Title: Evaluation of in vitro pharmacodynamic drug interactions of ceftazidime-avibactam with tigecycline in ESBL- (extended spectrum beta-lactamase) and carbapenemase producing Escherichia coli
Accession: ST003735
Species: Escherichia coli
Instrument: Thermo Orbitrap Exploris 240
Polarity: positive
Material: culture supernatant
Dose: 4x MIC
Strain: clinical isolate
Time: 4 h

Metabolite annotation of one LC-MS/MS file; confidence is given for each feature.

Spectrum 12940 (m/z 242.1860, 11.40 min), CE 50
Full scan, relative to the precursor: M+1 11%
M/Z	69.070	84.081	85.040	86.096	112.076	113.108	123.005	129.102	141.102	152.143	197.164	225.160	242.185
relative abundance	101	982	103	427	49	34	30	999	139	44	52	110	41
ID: Ion C12H24N3O2+, likely [M+H]+ of C12H23N3O2; structure open.
Annotated peaks: 69.070: C5H9+ | 84.081: C5H10N+ | 85.040: C3H5N2O+ | 86.096: C5H12N+ | 112.076: C6H10NO+ | 129.102: C6H13N2O+ | 141.102: C7H13N2O+ | 152.143: C10H18N+ | 197.164: C11H21N2O+ | 225.160: C12H21N2O2+ | 242.185: precursor
Possible structures for C12H23N3O2 [M+H]+ (probability): 24% 3-(4-aminobutyl)-6-(2-methylpropyl)piperazine-2,5-dione, CC(C)CC1NC(=O)C(CCCCN)NC1=O | 4% 3-(4-aminobutyl)-6-[(2S)-butan-2-yl]piperazine-2,5-dione, CCC(C)C1NC(=O)C(CCCCN)NC1=O (in silico) | 72% not listed

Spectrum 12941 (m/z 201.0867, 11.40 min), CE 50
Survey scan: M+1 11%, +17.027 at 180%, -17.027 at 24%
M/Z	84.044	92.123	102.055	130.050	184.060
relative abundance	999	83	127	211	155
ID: Ion C8H13N2O4+, likely [M+H]+ of C8H12N2O4; structure open. Class: Carboxylic acids and derivatives.
Annotated peaks: 84.044: C4H6NO+ | 102.055: C4H8NO2+ | 130.050: C5H8NO3+ | 184.060: C8H10NO4+
Possible structures for C8H12N2O4 [M+H]+ (probability): 13% 2-amino-5-oxo-5-(prop-2-enoylamino)pentanoic acid, C=CC(=O)NC(=O)CCC(N)C(=O)O | 3% 5-amino-5-oxo-2-(prop-2-enoylamino)pentanoic acid, C=CC(=O)NC(CCC(N)=O)C(=O)O | 84% not listed

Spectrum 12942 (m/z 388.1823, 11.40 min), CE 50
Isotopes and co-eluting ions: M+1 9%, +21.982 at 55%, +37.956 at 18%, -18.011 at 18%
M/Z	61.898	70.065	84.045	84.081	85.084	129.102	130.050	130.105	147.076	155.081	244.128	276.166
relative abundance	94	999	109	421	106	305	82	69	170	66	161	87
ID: Ion C15H26N5O7+, likely [M+H]+ of C15H25N5O7; structure open. Class: Polypeptides.
Annotated peaks: 70.065: C4H8N+ | 84.045: C4H6NO+ | 84.081: C5H10N+ | 129.102: C6H13N2O+ | 130.050: C5H8NO3+ | 147.076: C5H11N2O3+ | 155.081: C7H11N2O2+ | 244.128: C10H18N3O4+ | 276.166: C10H22N5O4+
Possible structures for C15H25N5O7 [M+H]+ (probability): 9% NC(=O)CCC(NC(=O)C1CCCN1C(=O)CNC(=O)C(N)CO)C(=O)O (in silico) | 3% NCC(=O)NC(CO)C(=O)N1CCCC1C(=O)NC(CCC(N)=O)C(=O)O (in silico) | 88% not listed

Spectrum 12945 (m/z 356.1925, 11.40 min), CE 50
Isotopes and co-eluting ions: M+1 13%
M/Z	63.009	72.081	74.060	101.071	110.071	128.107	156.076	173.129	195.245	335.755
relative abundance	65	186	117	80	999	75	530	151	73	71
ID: Ion C15H26N5O5+, likely [M+H]+ of C15H25N5O5; structure open. Class: Polypeptides.
Annotated peaks: 72.081: C4H10N+ | 74.060: C3H8NO+ | 101.071: C4H9N2O+ | 110.071: C5H8N3+ | 128.107: C7H14NO+ | 156.076: C6H10N3O2+ | 173.129: C8H17N2O2+
Possible structures for C15H25N5O5 [M+H]+ (probability): 47% CC(C)C(NC(=O)C(N)C(C)O)C(=O)NC(Cc1cnc[nH]1)C(=O)O | 53% not listed

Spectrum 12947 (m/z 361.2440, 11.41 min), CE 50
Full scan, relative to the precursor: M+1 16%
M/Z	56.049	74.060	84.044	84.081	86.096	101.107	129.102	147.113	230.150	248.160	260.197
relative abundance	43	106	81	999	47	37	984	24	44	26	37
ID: Ion C16H33N4O5+, likely [M+H]+ of C16H32N4O5; structure open. Class: Polypeptides.
Annotated peaks: 56.049: C3H6N+ | 74.060: C3H8NO+ | 84.044: C4H6NO+ | 84.081: C5H10N+ | 86.096: C5H12N+ | 129.102: C6H13N2O+ | 230.150: C10H20N3O3+
Possible structures for C16H32N4O5 [M+H]+ (probability): 27% Thr-Lys-Leu, CC(C)CC(NC(=O)C(CCCCN)NC(=O)C(N)C(C)O)C(=O)O | 5% Thr-Lys-Ile, CCC(C)C(NC(=O)C(CCCCN)NC(=O)C(N)C(C)O)C(=O)O | 68% not listed

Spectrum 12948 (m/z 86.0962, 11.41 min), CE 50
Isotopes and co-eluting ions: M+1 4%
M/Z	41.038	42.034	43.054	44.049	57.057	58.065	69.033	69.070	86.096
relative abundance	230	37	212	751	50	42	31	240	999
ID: The ion is C5H12N+.
Annotated peaks: 41.038: C3H5+ | 42.034: C2H4N+ | 43.054: C3H7+ | 44.049: C2H6N+ | 58.065: C3H8N+ | 69.070: C5H9+ | 86.096: precursor

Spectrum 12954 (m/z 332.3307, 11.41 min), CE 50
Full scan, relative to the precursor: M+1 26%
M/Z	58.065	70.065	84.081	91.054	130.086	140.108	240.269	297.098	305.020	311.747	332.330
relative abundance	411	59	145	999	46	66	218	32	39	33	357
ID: The ion is C23H42N+. Class: Benzene and substituted derivatives.
Annotated peaks: 58.065: C3H8N+ | 70.065: C4H8N+ | 84.081: C5H10N+ | 91.054: C7H7+ | 240.269: C16H34N+ | 332.330: precursor

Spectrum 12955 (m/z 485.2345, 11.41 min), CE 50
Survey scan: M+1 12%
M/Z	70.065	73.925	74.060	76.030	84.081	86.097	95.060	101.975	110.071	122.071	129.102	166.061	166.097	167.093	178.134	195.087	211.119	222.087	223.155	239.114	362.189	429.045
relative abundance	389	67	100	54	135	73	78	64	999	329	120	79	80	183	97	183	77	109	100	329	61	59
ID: Ion C20H33N6O8+, likely [M+H]+ of C20H32N6O8; structure open. Class: Polypeptides.
Annotated peaks: 70.065: C4H8N+ | 74.060: C3H8NO+ | 84.081: C5H10N+ | 86.097: C5H12N+ | 95.060: C5H7N2+ | 110.071: C5H8N3+ | 122.071: C6H8N3+ | 129.102: C6H13N2O+ | 166.061: C7H8N3O2+ | 166.097: C8H12N3O+ | 167.093: C7H11N4O+ | 178.134: C10H16N3+ | 211.119: C9H15N4O2+ | 222.087: C10H12N3O3+ | 239.114: C10H15N4O3+

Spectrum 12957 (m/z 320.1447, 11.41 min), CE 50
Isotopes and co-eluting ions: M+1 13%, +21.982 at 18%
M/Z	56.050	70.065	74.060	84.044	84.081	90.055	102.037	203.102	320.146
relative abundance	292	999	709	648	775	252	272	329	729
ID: Ion C12H22N3O7+, likely [M+H]+ of C12H21N3O7; structure open.
Annotated peaks: 56.050: C3H6N+ | 70.065: C4H8N+ | 74.060: C3H8NO+ | 84.044: C4H6NO+ | 84.081: C5H10N+ | 90.055: C3H8NO2+ | 203.102: C8H15N2O4+ | 320.146: precursor
Possible structures for C12H21N3O7 [M+H]+ (probability): 8% Thr-Glu-Ala, CC(NC(=O)C(CCC(=O)O)NC(=O)C(N)C(C)O)C(=O)O | 3% Thr-Ala-Glu, CC(NC(=O)C(N)C(C)O)C(=O)NC(CCC(=O)O)C(=O)O | 89% not listed

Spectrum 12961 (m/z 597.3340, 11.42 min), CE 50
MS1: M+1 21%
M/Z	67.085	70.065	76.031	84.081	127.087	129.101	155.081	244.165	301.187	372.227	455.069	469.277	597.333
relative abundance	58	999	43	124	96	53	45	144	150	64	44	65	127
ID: Ion C26H45N8O8+, likely [M+H]+ of C26H44N8O8; structure open. Class: Polypeptides.
Annotated peaks: 70.065: C4H8N+ | 84.081: C5H10N+ | 127.087: C6H11N2O+ | 155.081: C7H11N2O2+ | 244.165: C11H22N3O3+ | 372.227: C21H30N3O3+ | 597.333: precursor
Possible structures for C26H44N8O8 [M+H]+ (probability): 19% CC(N)C(=O)NCC(=O)N1CCCC1C(=O)NC(C)C(=O)NCC(=O)N1CCCC1C(=O)NC(CCCCN)C(=O)O (in silico) | 81% not listed

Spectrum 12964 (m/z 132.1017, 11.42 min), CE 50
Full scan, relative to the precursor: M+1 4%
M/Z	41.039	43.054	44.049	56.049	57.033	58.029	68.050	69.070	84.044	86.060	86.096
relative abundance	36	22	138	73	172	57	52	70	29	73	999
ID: Level 3: C6H13NO2 | [M+H]+ | Leucine or isomer | CC(C)CC(N)C(=O)O Ambiguous: Norleucine (CCCCC(N)C(=O)O) fits too.
Annotated peaks: 41.039: C3H5+ | 43.054: C3H7+ | 44.049: C2H6N+ | 69.070: C5H9+ | 86.096: C5H12N+

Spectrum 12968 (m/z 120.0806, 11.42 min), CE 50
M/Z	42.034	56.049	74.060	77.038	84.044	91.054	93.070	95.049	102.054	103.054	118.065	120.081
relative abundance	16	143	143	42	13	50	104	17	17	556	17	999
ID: The ion is C8H10N+. Possibly formed in the source.
Annotated peaks: 56.049: C3H6N+ | 77.038: C6H5+ | 91.054: C7H7+ | 93.070: C7H9+ | 103.054: C8H7+ | 120.081: precursor

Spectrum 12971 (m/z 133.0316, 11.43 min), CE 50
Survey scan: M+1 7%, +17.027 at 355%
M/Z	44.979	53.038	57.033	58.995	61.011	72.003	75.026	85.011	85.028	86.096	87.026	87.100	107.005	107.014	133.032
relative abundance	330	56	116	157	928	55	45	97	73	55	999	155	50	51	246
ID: Ion C5H9O2S+, likely [M+H]+ of C5H8O2S; structure open.
Annotated peaks: 44.979: CHS+ | 53.038: C4H5+ | 57.033: C3H5O+ | 58.995: C2H3S+ | 61.011: C2H5S+ | 75.026: C3H7S+ | 85.011: C4H5S+ | 85.028: C4H5O2+ | 87.026: C4H7S+ | 133.032: precursor
Possible structures for C5H8O2S [M+H]+ (probability): 19% 3-methylsulfanyloxolan-2-one, CSC1CCOC1=O | 81% not listed

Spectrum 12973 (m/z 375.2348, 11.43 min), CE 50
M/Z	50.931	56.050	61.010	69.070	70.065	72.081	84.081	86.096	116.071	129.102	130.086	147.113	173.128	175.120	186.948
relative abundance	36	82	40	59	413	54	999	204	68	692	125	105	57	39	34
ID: Ion C15H31N6O5+, likely [M+H]+ of C15H30N6O5; structure open. Class: Polypeptides.
Annotated peaks: 56.050: C3H6N+ | 69.070: C5H9+ | 70.065: C4H8N+ | 72.081: C4H10N+ | 84.081: C5H10N+ | 86.096: C5H12N+ | 116.071: C5H10NO2+ | 129.102: C6H13N2O+ | 130.086: C6H12NO2+ | 147.113: C6H15N2O2+ | 173.128: C8H17N2O2+

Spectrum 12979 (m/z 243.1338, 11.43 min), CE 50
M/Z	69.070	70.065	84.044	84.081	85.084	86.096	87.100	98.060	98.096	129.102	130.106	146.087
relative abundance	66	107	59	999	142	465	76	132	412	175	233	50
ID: The ion is C11H19N2O4+. Possibly formed in the source.
Annotated peaks: 69.070: C5H9+ | 70.065: C4H8N+ | 84.044: C4H6NO+ | 84.081: C5H10N+ | 86.096: C5H12N+ | 98.060: C5H8NO+ | 98.096: C6H12N+ | 129.102: C6H13N2O+

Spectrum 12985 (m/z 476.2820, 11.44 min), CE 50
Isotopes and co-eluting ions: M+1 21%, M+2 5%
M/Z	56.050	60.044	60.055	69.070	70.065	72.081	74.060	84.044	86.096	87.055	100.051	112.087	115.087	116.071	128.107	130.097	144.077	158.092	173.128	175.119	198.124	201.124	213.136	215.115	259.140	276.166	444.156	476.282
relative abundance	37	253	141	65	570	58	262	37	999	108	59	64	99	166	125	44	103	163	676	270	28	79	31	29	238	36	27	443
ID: Ion C19H38N7O7+, likely [M+H]+ of C19H37N7O7; structure open. Class: Polypeptides.
Annotated peaks: 60.044: C2H6NO+ | 69.070: C5H9+ | 70.065: C4H8N+ | 72.081: C4H10N+ | 74.060: C3H8NO+ | 86.096: C5H12N+ | 87.055: C3H7N2O+ | 100.051: C3H6N3O+ | 112.087: C5H10N3+ | 115.087: C5H11N2O+ | 116.071: C5H10NO2+ | 128.107: C7H14NO+ | 130.097: C5H12N3O+ | 144.077: C5H10N3O2+ | 158.092: C6H12N3O2+ | 173.128: C8H17N2O2+ | 175.119: C6H15N4O2+ | 201.124: C9H17N2O3+ | 259.140: C10H19N4O4+ | 476.282: precursor
Possible structures for C19H37N7O7 [M+H]+ (probability): 19% CCC(C)C(NC(=O)C(N)CO)C(=O)NC(C(=O)NC(CCCNC(=N)N)C(=O)O)C(C)O (in silico) | 81% not listed

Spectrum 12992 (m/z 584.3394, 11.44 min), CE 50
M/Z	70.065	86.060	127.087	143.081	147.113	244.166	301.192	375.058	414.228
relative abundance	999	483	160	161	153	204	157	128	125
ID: Ion C26H46N7O8+, likely [M+H]+ of C26H45N7O8; structure open.
Annotated peaks: 70.065: C4H8N+ | 86.060: C4H8NO+ | 127.087: C6H11N2O+ | 143.081: C6H11N2O2+ | 147.113: C6H15N2O2+

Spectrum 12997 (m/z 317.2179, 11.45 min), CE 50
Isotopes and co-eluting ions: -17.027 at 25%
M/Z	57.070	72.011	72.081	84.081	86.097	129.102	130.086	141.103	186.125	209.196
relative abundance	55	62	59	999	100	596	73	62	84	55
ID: Ion C14H29N4O4+, likely [M+H]+ of C14H28N4O4; structure open. Class: Polypeptides.
Annotated peaks: 57.070: C4H9+ | 72.081: C4H10N+ | 84.081: C5H10N+ | 86.097: C5H12N+ | 129.102: C6H13N2O+ | 130.086: C6H12NO2+ | 141.103: C7H13N2O+

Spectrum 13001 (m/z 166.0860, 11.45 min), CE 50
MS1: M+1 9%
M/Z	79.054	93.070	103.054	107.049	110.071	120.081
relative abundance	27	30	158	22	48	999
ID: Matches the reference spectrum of Phenylalanine. Formula C9H11NO2, ion [M+H]+, structure NC(Cc1ccccc1)C(=O)O. Compound class: Organic acids and derivatives / Carboxylic acids and derivatives.
Annotated peaks: 79.054: C6H7+ | 93.070: C7H9+ | 103.054: C8H7+ | 107.049: C7H7O+ | 120.081: C8H10N+

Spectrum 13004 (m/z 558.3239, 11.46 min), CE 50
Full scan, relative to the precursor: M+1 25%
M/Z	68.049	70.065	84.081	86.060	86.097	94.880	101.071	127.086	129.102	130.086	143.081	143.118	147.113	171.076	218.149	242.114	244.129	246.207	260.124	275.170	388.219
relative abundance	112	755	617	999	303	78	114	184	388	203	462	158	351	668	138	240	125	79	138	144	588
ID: Ion C24H44N7O8+, likely [M+H]+ of C24H43N7O8; structure open. Class: Carboxylic acids and derivatives.
Annotated peaks: 68.049: C4H6N+ | 70.065: C4H8N+ | 84.081: C5H10N+ | 86.060: C4H8NO+ | 86.097: C5H12N+ | 101.071: C4H9N2O+ | 127.086: C6H11N2O+ | 129.102: C6H13N2O+ | 130.086: C6H12NO2+ | 143.081: C6H11N2O2+ | 143.118: C7H15N2O+ | 147.113: C6H15N2O2+ | 171.076: C7H11N2O3+ | 218.149: C9H20N3O3+ | 246.207: C13H28NO3+ | 260.124: C10H18N3O5+ | 388.219: C16H30N5O6+
